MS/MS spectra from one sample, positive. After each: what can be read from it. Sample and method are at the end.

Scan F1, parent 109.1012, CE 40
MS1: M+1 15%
51.9389=5 67.0542=70[C5H7+ (loss of C3H6)] 68.0494=8 79.0542=10[C6H7+ (loss of C2H6)] 81.0697=34[C6H9+ (loss of C2H4)]
88.9905=7 94.0419=9 109.1011=100[C8H13+ (precursor)]
-> Ion formula C8H13+; adduct and structure open. Elutes at 1.1 min.

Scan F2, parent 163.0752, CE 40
55.0544=6[C4H7+ (loss of C6H4O2)] 57.0701=14 77.0387=7[C6H5+ (loss of C4H6O2)] 83.0857=5 89.0594=17
95.0489=6[C6H7O+ (loss of C4H4O)] 105.0334=100[C7H5O+ (loss of C3H6O)] 117.0701=4[C9H9+ (loss of CH2O2)] 121.0647=5[C8H9O+ (loss of C2H2O)] 121.1016=4
135.0439=5[C8H7O2+ (loss of C2H4)] 145.0647=9[C10H9O+ (loss of H2O)] 163.0747=33[C10H11O2+ (precursor)]
-> Ion formula C10H11O2+; adduct and structure open. Elutes at 1.1 min.
Candidates for C10H10O2 [M+H]+, with the chance of each: Benzoylacetone, CC(=O)CC(=O)c1ccccc1: 0.19; none of these: 0.81

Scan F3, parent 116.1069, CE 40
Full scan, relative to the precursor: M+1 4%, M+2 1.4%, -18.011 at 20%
55.0545=5[C4H7+ (loss of C2H7NO)] 70.0650=14[C4H8N+ (loss of C2H6O)] 71.0856=4[C5H11+ (loss of CH3NO)] 72.0807=37[C4H10N+ (loss of C2H4O)] 74.9275=4
81.0700=10[C6H9+ (loss of H2O + NH3)] 98.0963=100[C6H12N+ (loss of H2O)] 116.1068=57[C6H14NO+ (precursor)]
-> Ion formula C6H14NO+; adduct and structure open. Elutes at 1.1 min.

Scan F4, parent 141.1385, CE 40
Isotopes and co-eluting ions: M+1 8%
70.0651=100[C4H8N+ (loss of C4H9N)] 72.0808=45[C4H10N+ (loss of C4H7N)] 86.0966=4[C5H12N+ (loss of C3H5N)] 95.0852=11[C7H11+ (loss of CH6N2)] 96.0807=32[C6H10N+ (loss of C2H7N)]
97.0759=59[C5H9N2+ (loss of C3H8)] 98.0963=49[C6H12N+ (loss of C2H5N)] 112.0995=21 117.9696=9 124.1122=23[C8H14N+ (loss of NH3)]
141.1387=85[C8H17N2+ (precursor)]
-> Ion formula C8H17N2+; adduct and structure open. Elutes at 1.1 min.

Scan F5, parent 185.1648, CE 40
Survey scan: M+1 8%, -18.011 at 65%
70.0651=13[C4H8N+ (loss of C6H13NO)] 72.0807=16[C4H10N+ (loss of C6H11NO)] 96.0809=4[C6H10N+ (loss of C4H11NO)] 97.0760=21[C5H9N2+ (loss of C5H12O)] 98.0964=7[C6H12N+ (loss of C4H9NO)]
112.0994=15 114.0914=16[C6H12NO+ (loss of C4H9N)] 125.1075=7[C7H13N2+ (loss of C3H8O)] 141.1385=100[C8H17N2+ (loss of C2H4O)] 185.1651=24[C10H21N2O+ (precursor)]
-> Ion formula C10H21N2O+; adduct and structure open. Elutes at 1.1 min.

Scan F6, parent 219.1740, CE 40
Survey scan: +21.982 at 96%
75.0371=3 90.1197=3 119.0849=5[C9H11+ (loss of C6H12O)] 121.0647=3[C8H9O+ (loss of C7H14)] 121.1009=5[C9H13+ (loss of C6H10O)]
133.1009=5[C10H13+ (loss of C5H10O)] 154.1942=3 161.1323=3[C12H17+ (loss of C3H6O)] 203.1429=21[C14H19O+ (loss of CH4)] 219.1740=100[C15H23O+ (precursor)]
-> Ion formula C15H23O+; adduct and structure open. Elutes at 1.1 min.
Candidates for C15H24O2 [M+H-H2O]+, with the chance of each: 3,5-Di-tert-butyl-4-hydroxybenzyl alcohol, CC(C)(C)c1cc(CO)cc(C(C)(C)C)c1O: 0.30; none of these: 0.70

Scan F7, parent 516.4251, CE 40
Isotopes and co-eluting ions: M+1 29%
57.0701=40[C4H9+] 67.0543=7[C5H7+] 71.0855=11[C5H11+] 85.1006=10[C6H13+] 111.9439=8
127.1117=23[C8H15O+] 155.1439=7 231.7775=13 327.2519=38[C19H35O4+ (loss of C10H23NO2)] 355.2841=100[C21H39O4+ (loss of C8H19NO2)]
-> Ion formula C29H58NO6+; adduct and structure open. Class: Glycerolipids. Elutes at 1.1 min.

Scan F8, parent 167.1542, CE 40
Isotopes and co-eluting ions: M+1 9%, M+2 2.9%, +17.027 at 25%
70.0650=4[C4H8N+ (loss of C6H11N)] 79.0541=1[C6H7+ (loss of C4H12N2)] 93.0698=3[C7H9+ (loss of C3H10N2)] 96.0809=3[C6H10N+ (loss of C4H9N)] 98.0963=4[C6H12N+ (loss of C4H7N)]
107.0855=4[C8H11+ (loss of C2H8N2)] 109.0645=2 121.1009=2[C9H13+ (loss of CH6N2)] 122.0962=9[C8H12N+ (loss of C2H7N)] 123.0918=6[C7H11N2+ (loss of C3H8)]
124.0871=8 124.0996=3 124.1115=8[C8H14N+ (loss of C2H5N)] 125.0707=3 125.0909=7
125.1070=35[C7H13N2+ (loss of C3H6)] 126.1279=3[C8H16N+ (loss of C2H3N)] 138.1152=6 139.1229=8[C8H15N2+ (loss of C2H4)] 149.0227=3
149.0957=2 150.0542=2 152.1312=5 167.1542=100[C10H19N2+ (precursor)]
-> Ion formula C10H19N2+; adduct and structure open. Elutes at 1.1 min.

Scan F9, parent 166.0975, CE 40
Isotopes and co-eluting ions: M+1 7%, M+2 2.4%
73.0646=5[C4H9O+ (loss of C4H3N3)] 124.0868=100[C6H10N3+ (loss of C2H2O)] 125.0709=8[C6H9N2O+ (loss of C2H3N)] 149.0711=6[C8H9N2O+ (loss of NH3)] 166.0974=36[C8H12N3O+ (precursor)]
-> Ion formula C8H12N3O+; adduct and structure open. Elutes at 1.1 min.

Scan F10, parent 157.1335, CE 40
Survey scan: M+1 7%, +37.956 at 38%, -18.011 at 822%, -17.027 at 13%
69.0700=5[C5H9+ (loss of C3H8N2O)] 70.0650=23[C4H8N+ (loss of C4H9NO)] 72.0807=7[C4H10N+ (loss of C4H7NO)] 74.9274=24 74.9374=6
88.0756=6[C4H10NO+ (loss of C4H7N)] 96.0806=18[C6H10N+ (loss of C2H7NO)] 98.0599=4[C5H8NO+ (loss of C3H9N)] 111.1167=4 113.1071=100[C6H13N2+ (loss of C2H4O)]
114.0916=9[C6H12NO+ (loss of C2H5N)] 115.9540=25 115.9639=9 133.9643=22 157.1339=12[C8H17N2O+ (precursor)]
-> Ion formula C8H17N2O+; adduct and structure open. Elutes at 1.2 min.

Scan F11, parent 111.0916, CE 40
55.0543=7[C4H7+ (loss of C2H4N2)] 69.0698=19[C5H9+ (loss of CH2N2)] 70.0651=15[C4H8N+ (loss of C2H3N)] 83.0602=5[C4H7N2+ (loss of C2H4)] 83.0852=2
93.0698=3 94.0651=1[C6H8N+ (loss of NH3)] 95.0492=2 104.1396=1 111.0915=100[C6H11N2+ (precursor)]
-> Ion formula C6H11N2+; adduct and structure open. Elutes at 1.2 min.

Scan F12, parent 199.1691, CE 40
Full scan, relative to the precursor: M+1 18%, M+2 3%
55.0544=10[C4H7+ (loss of C8H16O2)] 57.0700=5[C4H9+ (loss of C8H14O2)] 69.0699=100[C5H9+ (loss of C7H14O2)] 71.0490=6[C4H7O+ (loss of C8H16O)] 75.9353=8
83.0854=9[C6H11+ (loss of C6H12O2)] 95.0852=6[C7H11+ (loss of C5H12O2)] 98.9836=4 111.0439=5 111.1167=70[C8H15+ (loss of C4H8O2)]
116.9620=22 134.9724=16 158.1533=7 199.1680=4[C12H23O2+ (precursor)]
-> Ion formula C12H23O2+; adduct and structure open. Possibly formed in the source. Elutes at 1.2 min.

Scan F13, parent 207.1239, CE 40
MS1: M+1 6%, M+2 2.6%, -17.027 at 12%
66.0338=4[C4H4N+ (loss of C6H11N3O)] 73.0648=5[C4H9O+ (loss of C6H6N4)] 83.0602=35[C4H7N2+ (loss of C6H8N2O)] 115.9640=6 124.0868=32[C6H10N3+ (loss of C4H5NO)]
137.0957=4 148.0867=36[C8H10N3+ (loss of C2H5NO)] 165.1134=100[C8H13N4+ (loss of C2H2O)] 166.0973=22[C8H12N3O+ (loss of C2H3N)] 207.1236=44[C10H15N4O+ (precursor)]
-> Ion formula C10H15N4O+; adduct and structure open. Elutes at 1.2 min.

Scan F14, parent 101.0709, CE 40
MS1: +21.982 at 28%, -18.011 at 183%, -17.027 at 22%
55.0546=16 59.0495=13[C3H7O+ (loss of CH2N2)] 59.0605=100[C2H7N2+ (loss of C2H2O)] 83.0490=10 101.0719=8[C4H9N2O+ (precursor)]
-> Ion C4H9N2O+, likely [M+H]+ of C4H8N2O; structure open. Elutes at 1.2 min.

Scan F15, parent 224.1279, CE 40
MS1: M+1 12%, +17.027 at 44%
58.0652=6[C3H8N+ (loss of C9H10O3)] 60.0807=5[C3H10N+ (loss of C9H8O3)] 79.0541=16[C6H7+ (loss of C6H11NO3)] 82.0910=2 91.0542=11[C7H7+ (loss of C5H11NO3)]
93.0697=52[C7H9+ (loss of C5H9NO3)] 95.0490=2[C6H7O+ (loss of C6H11NO2)] 105.0446=2 119.0490=8[C8H7O+ (loss of C4H11NO2)] 121.0645=17[C8H9O+ (loss of C4H9NO2)]
149.0236=12 150.0266=21 165.0546=39[C9H9O3+ (loss of C3H9N)] 178.0576=8 224.1279=100[C12H18NO3+ (precursor)]
-> Ion formula C12H18NO3+; adduct and structure open. Elutes at 1.2 min.
Candidates for C12H18NO3 [M]+, with the chance of each: tyrosine betaine, C[N+](C)(C)C(Cc1ccc(O)cc1)C(=O)O: 0.10; C[N+](C)(C)CC(OC(=O)O)c1ccccc1 (in silico): 0.05; none of these: 0.85

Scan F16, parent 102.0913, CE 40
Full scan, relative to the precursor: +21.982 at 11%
56.0497=3[C3H6N+ (loss of C2H6O)] 57.0449=2 58.0652=4[C3H8N+ (loss of C2H4O)] 60.0445=5[C2H6NO+ (loss of C3H6)] 60.0810=3[C3H10N+ (loss of C2H2O)]
66.9693=2 74.0599=23[C3H8NO+ (loss of C2H4)] 74.0964=6[C4H12N+ (loss of CO)] 81.8935=2 102.0913=100[C5H12NO+ (precursor)]
-> Ion formula C5H12NO+; adduct and structure open. Elutes at 1.2 min.

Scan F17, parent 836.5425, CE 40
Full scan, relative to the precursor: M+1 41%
67.0542=10[C5H7+] 71.0855=9[C5H11+] 79.0541=10[C6H7+] 81.0698=10[C6H9+] 85.1011=5[C6H13+]
88.0391=5[C3H6NO2+] 91.0541=17[C7H7+] 93.0698=8[C7H9+] 95.0854=10[C7H11+] 105.0698=8[C8H9+]
109.1012=4[C8H13+] 117.0699=6[C9H9+] 119.0854=5[C9H11+] 131.0854=6[C10H11+] 341.3056=5[C21H41O3+]
651.5339=100[C43H71O4+ (loss of C3H8NO6P)]
-> phosphatidylserine; PS 40:6; C46H78NO10P; [M+H]+. Sum composition; the individual chains are not resolved. Elutes at 1.2 min.

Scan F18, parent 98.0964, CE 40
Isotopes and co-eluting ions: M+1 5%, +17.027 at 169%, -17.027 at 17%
55.0544=11[C4H7+ (loss of C2H5N)] 56.0496=6[C3H6N+ (loss of C3H6)] 63.9570=5 70.0650=26[C4H8N+ (loss of C2H4)] 81.0283=6
81.0447=9 81.0698=16[C6H9+ (loss of NH3)] 96.0796=6 98.0962=100[C6H12N+ (precursor)]
-> Ion formula C6H12N+; adduct and structure open. Elutes at 1.2 min.

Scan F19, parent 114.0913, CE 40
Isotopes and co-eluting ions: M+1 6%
55.0544=13[C4H7+ (loss of C2H5NO)] 57.0336=5[C3H5O+ (loss of C3H7N)] 69.0699=21[C5H9+ (loss of CH3NO)] 70.0652=5[C4H8N+ (loss of C2H4O)] 70.0730=5
72.0807=100[C4H10N+ (loss of C2H2O)] 80.0576=7 97.0648=9[C6H9O+ (loss of NH3)] 97.0839=6 98.0964=10
-> Ion formula C6H12NO+; adduct and structure open. Elutes at 1.2 min.

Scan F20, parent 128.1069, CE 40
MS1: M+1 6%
57.0449=1 58.0652=6[C3H8N+ (loss of C4H6O)] 60.0444=22[C2H6NO+ (loss of C5H8)] 69.0698=21[C5H9+ (loss of C2H5NO)] 100.0754=6[C5H10NO+ (loss of C2H4)]
128.1068=100[C7H14NO+ (precursor)]
-> Ion formula C7H14NO+; adduct and structure open. Elutes at 1.2 min.

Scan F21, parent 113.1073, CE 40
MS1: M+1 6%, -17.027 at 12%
70.0650=72[C4H8N+ (loss of C2H5N)] 96.0807=100[C6H10N+ (loss of NH3)] 113.1072=69[C6H13N2+ (precursor)]
-> Ion C6H13N2+, likely [M+H]+ of C6H12N2; structure open. Elutes at 1.2 min.

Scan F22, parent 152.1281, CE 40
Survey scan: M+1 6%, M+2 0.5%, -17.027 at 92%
59.0492=100[C3H7O+ (loss of C3H11NO2)] 73.0647=21[C4H9O+ (loss of C2H9NO2)] 89.0596=7[C4H9O2+ (loss of C2H9NO)] 117.0907=11[C6H13O2+ (loss of H2O + NH3)] 135.1012=10[C6H15O3+ (loss of NH3)]
-> Ion C6H18NO3+, likely [M+NH4]+ of C6H14O3; structure open. Elutes at 1.2 min.

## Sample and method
Mass spectrometer: Thermo Q Exactive HF-X Orbitrap
Sample: method: data-dependent MS/MS, positive mode; run type: pooled QC; material: Brain; chromatography: HILIC; SeQuant ZIC- pHILIC (150 x 2.1mm,5um)
Data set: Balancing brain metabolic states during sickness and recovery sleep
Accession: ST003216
